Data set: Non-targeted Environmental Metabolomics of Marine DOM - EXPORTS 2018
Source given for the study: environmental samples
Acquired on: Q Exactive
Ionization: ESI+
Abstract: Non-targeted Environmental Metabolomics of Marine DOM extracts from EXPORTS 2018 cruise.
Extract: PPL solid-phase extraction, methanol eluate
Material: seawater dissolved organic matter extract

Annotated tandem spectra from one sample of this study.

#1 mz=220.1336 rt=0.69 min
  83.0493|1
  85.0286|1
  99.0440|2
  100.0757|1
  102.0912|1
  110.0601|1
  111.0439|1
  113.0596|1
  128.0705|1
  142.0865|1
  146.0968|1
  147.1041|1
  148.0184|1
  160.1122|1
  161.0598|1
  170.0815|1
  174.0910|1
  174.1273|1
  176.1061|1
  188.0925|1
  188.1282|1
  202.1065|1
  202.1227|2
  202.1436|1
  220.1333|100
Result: Best ion formula, uncertain: C13H18NO2+.
Peak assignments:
  83.0493 = C5H7O+
  85.0286 = C4H5O2+
  99.0440 = C5H7O2+
  100.0757 = C5H10NO+
  102.0912 = C5H12NO+
  110.0601 = C6H8NO+
  111.0439 = C6H7O2+
  113.0596 = C6H9O2+
  128.0705 = C6H10NO2+ (loss of C7H8)
  142.0865 = C7H12NO2+ (loss of C6H6)
  146.0968 = C10H12N+ (loss of C3H6O2)
  147.1041 = C10H13N+•
  160.1122 = C11H14N+ (loss of C2H4O2)
  161.0598 = C10H9O2+ (loss of C3H9N)
  174.0910 = C11H12NO+ (loss of C2H6O)
  174.1273 = C12H16N+ (loss of CH2O2)
  202.1227 = C13H16NO+ (loss of H2O)
  220.1333 = C13H18NO2+ precursor
Candidates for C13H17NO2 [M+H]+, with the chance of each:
  Fuzanin D, Cc1cccnc1C=CC=CC(O)C(C)O 39%
  Pethidinic acid, CN1CCC(C(=O)O)(c2ccccc2)CC1 6%
  something else 55%

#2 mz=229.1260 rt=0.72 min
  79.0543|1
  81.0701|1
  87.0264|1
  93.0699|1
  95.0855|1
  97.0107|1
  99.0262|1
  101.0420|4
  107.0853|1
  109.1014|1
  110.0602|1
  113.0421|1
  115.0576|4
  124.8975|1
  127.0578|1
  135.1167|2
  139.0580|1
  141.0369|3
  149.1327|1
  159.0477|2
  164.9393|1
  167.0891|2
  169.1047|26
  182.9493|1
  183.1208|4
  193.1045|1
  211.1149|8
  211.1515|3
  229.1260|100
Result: The ion is C12H21O2S+.
Peak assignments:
  101.0420 = C5H9S+
  113.0421 = C6H9S+
  115.0576 = C6H11S+
  135.1167 = C10H15+ (loss of C2H6O2S)
  141.0369 = C7H9OS+ (loss of C5H12O)
  159.0477 = C7H11O2S+ (loss of C5H10)
  167.0891 = C10H15S+ (loss of C2H6O2)
  169.1047 = C10H17S+ (loss of C2H4O2)
  183.1208 = C11H19S+ (loss of CH2O2)
  211.1149 = C12H19OS+ (loss of H2O)
  229.1260 = C12H21O2S+ precursor

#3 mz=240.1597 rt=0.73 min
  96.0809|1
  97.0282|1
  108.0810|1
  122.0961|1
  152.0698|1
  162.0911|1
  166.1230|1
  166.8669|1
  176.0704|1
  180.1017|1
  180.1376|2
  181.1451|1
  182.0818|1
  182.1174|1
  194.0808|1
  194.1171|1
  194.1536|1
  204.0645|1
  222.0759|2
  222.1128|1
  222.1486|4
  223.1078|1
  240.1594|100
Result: The ion is C13H22NO3+.
Peak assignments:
  96.0809 = C6H10N+
  97.0282 = C5H5O2+
  108.0810 = C7H10N+
  122.0961 = C8H12N+
  152.0698 = C8H10NO2+ (loss of C5H12O)
  162.0911 = C10H12NO+ (loss of C3H10O2)
  166.1230 = C10H16NO+ (loss of C3H6O2)
  180.1017 = C10H14NO2+ (loss of C3H8O)
  180.1376 = C11H18NO+ (loss of C2H4O2)
  182.0818 = C9H12NO3+ (loss of C4H10)
  182.1174 = C10H16NO2+ (loss of C3H6O)
  194.1171 = C11H16NO2+ (loss of C2H6O)
  194.1536 = C12H20NO+ (loss of CH2O2)
  222.1486 = C13H20NO2+ (loss of H2O)
  240.1594 = C13H22NO3+ precursor
Candidates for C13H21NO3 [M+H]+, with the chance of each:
  isoetharine, CCC(NC(C)C)C(O)c1ccc(O)c(O)c1 23%
  something else 77%

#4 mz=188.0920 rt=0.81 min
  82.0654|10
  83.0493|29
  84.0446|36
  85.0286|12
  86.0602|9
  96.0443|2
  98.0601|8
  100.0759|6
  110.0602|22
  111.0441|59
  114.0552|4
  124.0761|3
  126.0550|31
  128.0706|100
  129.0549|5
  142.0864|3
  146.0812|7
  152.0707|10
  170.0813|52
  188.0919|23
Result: The ion is C8H14NO4+. Likely class: Organooxygen compounds.
Peak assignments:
  82.0654 = C5H8N+
  83.0493 = C5H7O+
  84.0446 = C4H6NO+
  85.0286 = C4H5O2+
  86.0602 = C4H8NO+
  98.0601 = C5H8NO+ (loss of C3H6O3)
  100.0759 = C5H10NO+ (loss of C3H4O3)
  110.0602 = C6H8NO+ (loss of C2H6O3)
  111.0441 = C6H7O2+ (loss of C2H7NO2)
  114.0552 = C5H8NO2+ (loss of C3H6O2)
  126.0550 = C6H8NO2+ (loss of C2H6O2)
  128.0706 = C6H10NO2+ (loss of C2H4O2)
  129.0549 = C6H9O3+ (loss of C2H5NO)
  146.0812 = C6H12NO3+ (loss of C2H2O)
  152.0707 = C8H10NO2+ (loss of 2 H2O)
  170.0813 = C8H12NO3+ (loss of H2O)
  188.0919 = C8H14NO4+ precursor

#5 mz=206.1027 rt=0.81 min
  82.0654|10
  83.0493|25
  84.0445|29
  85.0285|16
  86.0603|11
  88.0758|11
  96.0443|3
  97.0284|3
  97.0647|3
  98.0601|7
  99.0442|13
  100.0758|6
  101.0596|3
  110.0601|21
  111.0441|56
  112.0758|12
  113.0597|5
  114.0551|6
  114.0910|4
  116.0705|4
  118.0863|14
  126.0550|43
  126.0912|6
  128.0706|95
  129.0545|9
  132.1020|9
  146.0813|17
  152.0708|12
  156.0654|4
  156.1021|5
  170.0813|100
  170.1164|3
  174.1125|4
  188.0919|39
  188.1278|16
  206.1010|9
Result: Likely formula C8H15NO5 ([M+H]+, ion C8H16NO5+).
Peak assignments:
  82.0654 = C5H8N+
  83.0493 = C5H7O+
  84.0445 = C4H6NO+
  85.0285 = C4H5O2+
  86.0603 = C4H8NO+
  88.0758 = C4H10NO+
  98.0601 = C5H8NO+
  99.0442 = C5H7O2+
  100.0758 = C5H10NO+
  110.0601 = C6H8NO+ (loss of C2H8O4)
  111.0441 = C6H7O2+ (loss of C2H9NO3)
  112.0758 = C6H10NO+ (loss of C2H6O4)
  113.0597 = C6H9O2+ (loss of C2H7NO3)
  114.0551 = C5H8NO2+ (loss of C3H8O3)
  114.0910 = C6H12NO+ (loss of C2H4O4)
  116.0705 = C5H10NO2+ (loss of C3H6O3)
  118.0863 = C5H12NO2+ (loss of C3H4O3)
  126.0550 = C6H8NO2+ (loss of C2H8O3)
  126.0912 = C7H12NO+ (loss of CH4O4)
  128.0706 = C6H10NO2+ (loss of C2H6O3)
  129.0545 = C6H9O3+ (loss of C2H7NO2)
  132.1020 = C6H14NO2+ (loss of C2H2O3)
  146.0813 = C6H12NO3+ (loss of C2H4O2)
  152.0708 = C8H10NO2+ (loss of 3 H2O)
  170.0813 = C8H12NO3+ (loss of 2 H2O)
  188.0919 = C8H14NO4+ (loss of H2O)
  206.1010 = C8H16NO5+ precursor

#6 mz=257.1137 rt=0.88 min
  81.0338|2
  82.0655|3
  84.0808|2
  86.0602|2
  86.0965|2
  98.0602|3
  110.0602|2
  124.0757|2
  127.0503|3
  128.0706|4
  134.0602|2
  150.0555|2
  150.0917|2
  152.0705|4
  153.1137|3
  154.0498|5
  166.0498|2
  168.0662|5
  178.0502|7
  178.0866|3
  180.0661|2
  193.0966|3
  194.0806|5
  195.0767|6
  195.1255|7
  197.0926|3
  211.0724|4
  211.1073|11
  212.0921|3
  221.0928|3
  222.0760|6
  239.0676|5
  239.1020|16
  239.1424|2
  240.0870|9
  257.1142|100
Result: The ion is C11H17N2O5+.
Peak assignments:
  81.0338 = C5H5O+
  82.0655 = C5H8N+
  84.0808 = C5H10N+
  86.0602 = C4H8NO+
  86.0965 = C5H12N+
  98.0602 = C5H8NO+
  110.0602 = C6H8NO+
  124.0757 = C7H10NO+
  127.0503 = C5H7N2O2+
  128.0706 = C6H10NO2+
  134.0602 = C8H8NO+
  150.0555 = C8H8NO2+
  150.0917 = C9H12NO+
  152.0705 = C8H10NO2+
  154.0498 = C7H8NO3+
  166.0498 = C8H8NO3+ (loss of C3H9NO2)
  168.0662 = C8H10NO3+ (loss of C3H7NO2)
  178.0502 = C9H8NO3+ (loss of C2H9NO2)
  178.0866 = C10H12NO2+ (loss of CH5NO3)
  180.0661 = C9H10NO3+ (loss of C2H7NO2)
  193.0966 = C10H13N2O2+ (loss of CH2O2 + H2O)
  194.0806 = C10H12NO3+ (loss of CH5NO2)
  195.0767 = C9H11N2O3+ (loss of C2H6O2)
  197.0926 = C9H13N2O3+ (loss of C2H4O2)
  211.0724 = C9H11N2O4+ (loss of C2H6O)
  211.1073 = C10H15N2O3+ (loss of CH2O2)
  212.0921 = C10H14NO4+ (loss of CH3NO)
  221.0928 = C11H13N2O3+ (loss of 2 H2O)
  222.0760 = C11H12NO4+ (loss of H2O + NH3)
  239.1020 = C11H15N2O4+ (loss of H2O)
  240.0870 = C11H14NO5+ (loss of NH3)
  257.1142 = C11H17N2O5+ precursor

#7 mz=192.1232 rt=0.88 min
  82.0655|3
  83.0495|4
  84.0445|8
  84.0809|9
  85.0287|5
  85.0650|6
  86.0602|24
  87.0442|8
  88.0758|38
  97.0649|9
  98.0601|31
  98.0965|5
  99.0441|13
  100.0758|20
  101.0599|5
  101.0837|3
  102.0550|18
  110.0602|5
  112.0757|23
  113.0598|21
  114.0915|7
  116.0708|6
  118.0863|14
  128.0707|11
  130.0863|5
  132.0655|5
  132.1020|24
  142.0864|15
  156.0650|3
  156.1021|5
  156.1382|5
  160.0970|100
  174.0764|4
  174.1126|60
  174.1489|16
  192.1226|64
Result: Likely formula C8H17NO4 ([M+H]+, ion C8H18NO4+). Likely class: Organooxygen compounds.
Peak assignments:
  84.0445 = C4H6NO+
  84.0809 = C5H10N+
  85.0287 = C4H5O2+
  85.0650 = C5H9O+
  86.0602 = C4H8NO+
  87.0442 = C4H7O2+
  88.0758 = C4H10NO+
  97.0649 = C6H9O+ (loss of C2H9NO3)
  98.0601 = C5H8NO+ (loss of C3H10O3)
  98.0965 = C6H12N+ (loss of C2H6O4)
  99.0441 = C5H7O2+ (loss of C3H11NO2)
  100.0758 = C5H10NO+ (loss of C3H8O3)
  101.0599 = C5H9O2+ (loss of C3H9NO2)
  102.0550 = C4H8NO2+ (loss of C4H10O2)
  110.0602 = C6H8NO+ (loss of C2H10O3)
  112.0757 = C6H10NO+ (loss of C2H8O3)
  113.0598 = C6H9O2+ (loss of C2H9NO2)
  114.0915 = C6H12NO+ (loss of C2H6O3)
  116.0708 = C5H10NO2+ (loss of C3H8O2)
  118.0863 = C5H12NO2+ (loss of C3H6O2)
  128.0707 = C6H10NO2+ (loss of C2H8O2)
  130.0863 = C6H12NO2+ (loss of C2H6O2)
  132.0655 = C5H10NO3+ (loss of C3H8O)
  132.1020 = C6H14NO2+ (loss of C2H4O2)
  142.0864 = C7H12NO2+ (loss of CH6O2)
  156.1021 = C8H14NO2+ (loss of 2 H2O)
  160.0970 = C7H14NO3+ (loss of CH4O)
  174.1126 = C8H16NO3+ (loss of H2O)
  192.1226 = C8H18NO4+ precursor

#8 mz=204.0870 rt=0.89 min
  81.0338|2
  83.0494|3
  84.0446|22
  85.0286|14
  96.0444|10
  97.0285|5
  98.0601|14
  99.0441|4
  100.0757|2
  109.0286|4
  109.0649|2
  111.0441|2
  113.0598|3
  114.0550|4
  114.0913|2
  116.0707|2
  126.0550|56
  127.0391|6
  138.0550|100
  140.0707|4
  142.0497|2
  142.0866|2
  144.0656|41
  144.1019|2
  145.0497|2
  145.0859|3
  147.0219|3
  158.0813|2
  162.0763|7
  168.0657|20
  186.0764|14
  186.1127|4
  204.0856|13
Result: The ion is C8H14NO5+.
Peak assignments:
  84.0446 = C4H6NO+
  85.0286 = C4H5O2+
  96.0444 = C5H6NO+
  97.0285 = C5H5O2+
  98.0601 = C5H8NO+
  99.0441 = C5H7O2+
  109.0286 = C6H5O2+ (loss of C2H9NO3)
  114.0550 = C5H8NO2+ (loss of C3H6O3)
  126.0550 = C6H8NO2+ (loss of C2H6O3)
  127.0391 = C6H7O3+ (loss of C2H7NO2)
  138.0550 = C7H8NO2+ (loss of CH6O3)
  144.0656 = C6H10NO3+ (loss of C2H4O2)
  162.0763 = C6H12NO4+ (loss of C2H2O)
  168.0657 = C8H10NO3+ (loss of 2 H2O)
  186.0764 = C8H12NO4+ (loss of H2O)
  204.0856 = C8H14NO5+ precursor

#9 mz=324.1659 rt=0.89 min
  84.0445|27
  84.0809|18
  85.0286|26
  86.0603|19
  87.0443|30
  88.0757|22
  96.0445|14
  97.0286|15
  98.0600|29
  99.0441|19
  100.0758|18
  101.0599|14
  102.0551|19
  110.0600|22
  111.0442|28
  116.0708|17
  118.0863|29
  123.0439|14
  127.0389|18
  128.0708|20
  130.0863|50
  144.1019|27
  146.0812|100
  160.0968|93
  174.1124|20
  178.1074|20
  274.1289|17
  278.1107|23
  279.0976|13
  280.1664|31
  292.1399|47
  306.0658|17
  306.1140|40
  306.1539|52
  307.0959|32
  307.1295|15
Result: The ion is C13H26NO8+.
Peak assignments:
  84.0445 = C4H6NO+
  84.0809 = C5H10N+
  85.0286 = C4H5O2+
  86.0603 = C4H8NO+
  87.0443 = C4H7O2+
  88.0757 = C4H10NO+
  96.0445 = C5H6NO+
  97.0286 = C5H5O2+
  98.0600 = C5H8NO+
  99.0441 = C5H7O2+
  100.0758 = C5H10NO+
  101.0599 = C5H9O2+
  102.0551 = C4H8NO2+
  110.0600 = C6H8NO+
  111.0442 = C6H7O2+
  116.0708 = C5H10NO2+
  118.0863 = C5H12NO2+
  123.0439 = C7H7O2+
  127.0389 = C6H7O3+
  128.0708 = C6H10NO2+
  130.0863 = C6H12NO2+
  144.1019 = C7H14NO2+
  146.0812 = C6H12NO3+
  160.0968 = C7H14NO3+
  174.1124 = C8H16NO3+
  178.1074 = C7H16NO4+
  274.1289 = C12H20NO6+ (loss of CH6O2)
  292.1399 = C12H22NO7+ (loss of CH4O)
  306.1539 = C13H24NO7+ (loss of H2O)

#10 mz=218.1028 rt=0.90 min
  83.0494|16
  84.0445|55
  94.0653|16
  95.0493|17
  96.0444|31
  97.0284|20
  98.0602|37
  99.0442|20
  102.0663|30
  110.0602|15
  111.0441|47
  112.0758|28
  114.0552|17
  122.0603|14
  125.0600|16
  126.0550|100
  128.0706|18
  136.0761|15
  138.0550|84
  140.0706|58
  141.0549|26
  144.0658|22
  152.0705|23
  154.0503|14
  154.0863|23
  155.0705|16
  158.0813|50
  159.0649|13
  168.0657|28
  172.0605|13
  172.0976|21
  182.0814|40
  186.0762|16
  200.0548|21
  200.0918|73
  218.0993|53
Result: The ion is C9H16NO5+.
Peak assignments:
  83.0494 = C5H7O+
  84.0445 = C4H6NO+
  94.0653 = C6H8N+
  95.0493 = C6H7O+
  96.0444 = C5H6NO+
  97.0284 = C5H5O2+
  98.0602 = C5H8NO+
  99.0442 = C5H7O2+
  110.0602 = C6H8NO+
  111.0441 = C6H7O2+
  112.0758 = C6H10NO+
  114.0552 = C5H8NO2+
  122.0603 = C7H8NO+ (loss of C2H8O4)
  125.0600 = C7H9O2+ (loss of C2H7NO3)
  126.0550 = C6H8NO2+ (loss of C3H8O3)
  128.0706 = C6H10NO2+ (loss of C3H6O3)
  136.0761 = C8H10NO+ (loss of CH6O4)
  138.0550 = C7H8NO2+ (loss of C2H8O3)
  140.0706 = C7H10NO2+ (loss of C2H6O3)
  141.0549 = C7H9O3+ (loss of C2H7NO2)
  144.0658 = C6H10NO3+ (loss of C3H6O2)
  152.0705 = C8H10NO2+ (loss of CH6O3)
  154.0503 = C7H8NO3+ (loss of C2H8O2)
  154.0863 = C8H12NO2+ (loss of CH2O2 + H2O)
  155.0705 = C8H11O3+ (loss of CH5NO2)
  158.0813 = C7H12NO3+ (loss of C2H4O2)
  159.0649 = C7H11O4+ (loss of C2H5NO)
  168.0657 = C8H10NO3+ (loss of CH6O2)
  172.0605 = C7H10NO4+ (loss of C2H6O)
  172.0976 = C8H14NO3+ (loss of CH2O2)
  182.0814 = C9H12NO3+ (loss of 2 H2O)
  186.0762 = C8H12NO4+ (loss of CH4O)
  200.0918 = C9H14NO4+ (loss of H2O)

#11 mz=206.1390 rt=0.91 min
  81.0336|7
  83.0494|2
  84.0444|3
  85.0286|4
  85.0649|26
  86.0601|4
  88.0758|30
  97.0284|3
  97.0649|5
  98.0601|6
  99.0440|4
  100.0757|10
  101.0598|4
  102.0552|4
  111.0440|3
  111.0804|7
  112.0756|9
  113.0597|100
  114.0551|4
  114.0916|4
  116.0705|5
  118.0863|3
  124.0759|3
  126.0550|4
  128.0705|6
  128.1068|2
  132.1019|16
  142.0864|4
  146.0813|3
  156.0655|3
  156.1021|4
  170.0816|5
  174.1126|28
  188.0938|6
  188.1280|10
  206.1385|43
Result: The ion is C9H20NO4+.
Peak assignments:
  81.0336 = C5H5O+
  85.0649 = C5H9O+
  86.0601 = C4H8NO+
  88.0758 = C4H10NO+
  97.0649 = C6H9O+
  98.0601 = C5H8NO+
  99.0440 = C5H7O2+
  100.0757 = C5H10NO+
  102.0552 = C4H8NO2+
  111.0804 = C7H11O+ (loss of C2H9NO3)
  112.0756 = C6H10NO+ (loss of C3H10O3)
  113.0597 = C6H9O2+ (loss of C3H11NO2)
  116.0705 = C5H10NO2+ (loss of C4H10O2)
  128.0705 = C6H10NO2+ (loss of C3H10O2)
  132.1019 = C6H14NO2+ (loss of C3H6O2)
  142.0864 = C7H12NO2+ (loss of C2H8O2)
  156.1021 = C8H14NO2+ (loss of CH6O2)
  174.1126 = C8H16NO3+ (loss of CH4O)
  188.1280 = C9H18NO3+ (loss of H2O)
  206.1385 = C9H20NO4+ precursor

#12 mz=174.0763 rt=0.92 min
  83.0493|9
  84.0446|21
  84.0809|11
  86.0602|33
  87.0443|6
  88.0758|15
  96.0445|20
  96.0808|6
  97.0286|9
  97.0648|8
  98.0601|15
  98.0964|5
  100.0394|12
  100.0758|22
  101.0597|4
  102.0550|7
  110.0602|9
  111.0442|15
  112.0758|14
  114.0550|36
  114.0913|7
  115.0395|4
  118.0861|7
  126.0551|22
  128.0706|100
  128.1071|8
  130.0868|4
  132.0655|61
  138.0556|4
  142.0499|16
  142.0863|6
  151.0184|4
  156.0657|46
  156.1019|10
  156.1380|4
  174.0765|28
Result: Likely formula C7H11NO4 ([M+H]+, ion C7H12NO4+).
Peak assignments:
  83.0493 = C5H7O+ (loss of C2H5NO3)
  84.0446 = C4H6NO+ (loss of C3H6O3)
  84.0809 = C5H10N+ (loss of C2H2O4)
  86.0602 = C4H8NO+ (loss of C3H4O3)
  87.0443 = C4H7O2+ (loss of C3H5NO2)
  88.0758 = C4H10NO+ (loss of C3H2O3)
  96.0445 = C5H6NO+ (loss of C2H6O3)
  96.0808 = C6H10N+ (loss of CH2O4)
  97.0286 = C5H5O2+ (loss of C2H7NO2)
  97.0648 = C6H9O+ (loss of CH3NO3)
  98.0601 = C5H8NO+ (loss of C2H4O3)
  100.0394 = C4H6NO2+ (loss of C3H6O2)
  100.0758 = C5H10NO+ (loss of C2H2O3)
  101.0597 = C5H9O2+ (loss of C2H3NO2)
  102.0550 = C4H8NO2+ (loss of C3H4O2)
  110.0602 = C6H8NO+ (loss of CH2O2 + H2O)
  111.0442 = C6H7O2+ (loss of CH5NO2)
  112.0758 = C6H10NO+ (loss of CH2O3)
  114.0550 = C5H8NO2+ (loss of C2H4O2)
  115.0395 = C5H7O3+ (loss of C2H5NO)
  118.0861 = C5H12NO2+ (loss of C2O2)
  126.0551 = C6H8NO2+ (loss of CH4O2)
  128.0706 = C6H10NO2+ (loss of CH2O2)
  130.0868 = C6H12NO2+ (loss of CO2)
  132.0655 = C5H10NO3+ (loss of C2H2O)
  138.0556 = C7H8NO2+ (loss of 2 H2O)
  142.0499 = C6H8NO3+ (loss of CH4O)
  156.0657 = C7H10NO3+ (loss of H2O)
  174.0765 = C7H12NO4+ precursor
